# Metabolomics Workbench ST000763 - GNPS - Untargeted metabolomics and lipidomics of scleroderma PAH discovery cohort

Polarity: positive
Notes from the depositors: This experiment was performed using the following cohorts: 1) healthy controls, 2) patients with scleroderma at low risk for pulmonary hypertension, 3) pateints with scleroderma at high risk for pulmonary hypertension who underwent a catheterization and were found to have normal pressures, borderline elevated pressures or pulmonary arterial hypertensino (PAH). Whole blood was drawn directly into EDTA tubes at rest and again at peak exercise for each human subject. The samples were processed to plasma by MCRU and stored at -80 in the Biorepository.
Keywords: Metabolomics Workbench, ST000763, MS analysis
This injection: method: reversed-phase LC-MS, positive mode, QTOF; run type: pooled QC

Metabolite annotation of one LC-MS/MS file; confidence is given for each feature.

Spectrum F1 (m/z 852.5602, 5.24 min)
strong (>30%): 575.503 [C37H67O4+] 852.557 [C43H83NO13P+ precursor]
medium (5-30%): 184.072 834.588 835.534 [C43H80O13P+]
Result: PI 34:2, C43H79O13P, [M+NH4]+; phosphatidylinositol by its class-specific fragments.

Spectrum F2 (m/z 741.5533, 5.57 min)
strong (>30%): 741.551 [C39H79N2NaO7P+ precursor]
medium (5-30%): 558.486 682.480 [C36H70NNaO7P+]
weak (<5%): 184.073 693.440 730.542
Result: C39H79N2NaO7P+; most likely C39H79N2O7P as [M+Na]+. No structure assigned. Class: Sphingolipids. Confidence 0.96.

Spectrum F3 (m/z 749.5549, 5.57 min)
strong (>30%): 749.556 [C41H79N2NaO6P+ precursor]
medium (5-30%): 566.492 690.482 [C38H70NNaO6P+]
weak (<5%): 184.074 450.298 502.332 [C26H49NO6P+] 526.509 747.158
Result: C41H79N2NaO6P+; most likely C41H79N2O6P as [M+Na]+. No structure assigned. Class: Sphingolipids. Confidence 0.99.

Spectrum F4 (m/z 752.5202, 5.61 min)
strong (>30%): 752.523 [C40H76NNaO8P+ precursor]
medium (5-30%): 569.454 693.447 [C37H67NaO8P+]
weak (<5%): 146.981 [C2H5NaO4P+] 547.470 653.438
Result: C40H76NNaO8P+; most likely C40H76NO8P as [M+Na]+. No structure assigned. Class: Glycerophospholipids. Confidence 0.98.

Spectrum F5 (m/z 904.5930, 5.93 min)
strong (>30%): 627.534 [C41H71O4+]
medium (5-30%): 341.305 [C21H41O3+] 887.562 [C47H84O13P+]
Result: C47H87NO13P+; most likely C47H83O13P as [M+NH4]+. No structure assigned. Class: Glycerophospholipids. Confidence 0.99.

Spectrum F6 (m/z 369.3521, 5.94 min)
strong (>30%): 369.353 [C27H45+ precursor]
medium (5-30%): 135.117 [C10H15+] 147.117 [C11H15+] 161.133 [C12H17+] 175.148 [C13H19+]
weak (<5%): 81.071 95.087 105.071 [C8H9+] 109.103 119.086 [C9H11+] 121.102 [C9H13+] 133.102 [C10H13+] 149.133 [C11H17+] 189.164 [C14H21+] 203.180 [C15H23+] 215.180 [C16H23+] 233.227 [C17H29+] 243.211 [C18H27+] 257.227 [C19H29+] 259.243 [C19H31+] 273.258 [C20H33+] 287.274 [C21H35+]
Result: Composition C27H45+; not identified further. Class: Steroids and steroid derivatives. Confidence 1.00.

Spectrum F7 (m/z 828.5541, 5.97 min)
strong (>30%): 828.552 [C46H80NNaO8P+ precursor]
medium (5-30%): 645.483 769.477 [C43H71NaO8P+]
weak (<5%): 146.981 184.072 623.506 [C41H67O4+]
Result: C46H80NNaO8P+; most likely C46H80NO8P as [M+Na]+. No structure assigned. Class: Glycerophospholipids. Confidence 0.92.

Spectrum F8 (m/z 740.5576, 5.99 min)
strong (>30%): 599.504 [C39H67O4+]
medium (5-30%): 184.074 [C5H15NO4P+]
weak (<5%): 681.504
Result: Composition C42H79NO7P+; not identified further. Confidence 0.91.

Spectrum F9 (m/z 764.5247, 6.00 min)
strong (>30%): 623.504 [C41H67O4+]
medium (5-30%): 184.073 [C5H15NO4P+] 706.539
weak (<5%): 337.273 [C21H37O3+] 339.286
Result: Composition C43H75NO8P+; not identified further. Class: Glycerophospholipids. Confidence 0.99.

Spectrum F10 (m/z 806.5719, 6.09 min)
strong (>30%): 806.570 [C46H81NO8P+ precursor]
medium (5-30%): 184.074 [C5H15NO4P+] 803.998
weak (<5%): 86.099 125.001 [C2H6O4P+] 166.064 184.859 184.964 185.066 185.169 478.332 496.342 550.332 623.505
Result: Fragments are those of a phosphatidylcholine. Mass fits PC 38:6, C46H80NO8P, as [M+H]+.

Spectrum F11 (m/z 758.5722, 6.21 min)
strong (>30%): 758.567 [C42H81NO8P+ precursor]
medium (5-30%): 184.072 [C5H15NO4P+] 756.150
weak (<5%): 86.098 125.000 [C2H6O4P+] 166.063 184.858 184.968 185.063 185.167 478.329 496.340 [C24H51NO7P+] 502.329 575.504
Result: PC 34:2, C42H80NO8P, [M+H]+; phosphatidylcholine by its class-specific fragments.

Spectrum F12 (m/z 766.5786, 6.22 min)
strong (>30%): 766.568 [C44H81NO7P+ precursor]
medium (5-30%): 184.074 [C5H15NO4P+] 580.539 581.544 625.513 758.573
weak (<5%): 579.536 [C37H71O4+] 623.501 624.508
Result: ether phosphatidylcholine; PC O-36:5; C44H80NO7P; [M+H]+.
